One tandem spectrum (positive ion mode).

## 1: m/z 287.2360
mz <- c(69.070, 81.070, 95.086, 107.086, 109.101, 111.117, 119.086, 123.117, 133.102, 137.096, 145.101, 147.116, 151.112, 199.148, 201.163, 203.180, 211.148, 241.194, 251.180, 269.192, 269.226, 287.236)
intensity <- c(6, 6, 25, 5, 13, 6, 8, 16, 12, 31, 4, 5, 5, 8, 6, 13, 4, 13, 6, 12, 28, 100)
assignment <- c("C5H9+", "C6H9+", "C7H11+", "C8H11+", "C8H13+", "C8H15+", "C9H11+", "C9H15+", "C10H13+", "C9H13O+", "C11H13+", "C11H15+", "C10H15O+", "C15H19+ loss of C5H12O", "C15H21+ loss of C5H10O", "C15H23+ loss of C5H8O", NA, "C18H25+ loss of C2H6O", NA, NA, "C20H29+ loss of H2O", "C20H31O+ precursor")
ID: Ion formula C20H31O+; adduct and structure open. Confidence 0.99. RT 690 s.

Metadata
The study covers: Bacteria, Fungi
MS platform: Q Exactive Plus
Material: building material coupon swab
Setting: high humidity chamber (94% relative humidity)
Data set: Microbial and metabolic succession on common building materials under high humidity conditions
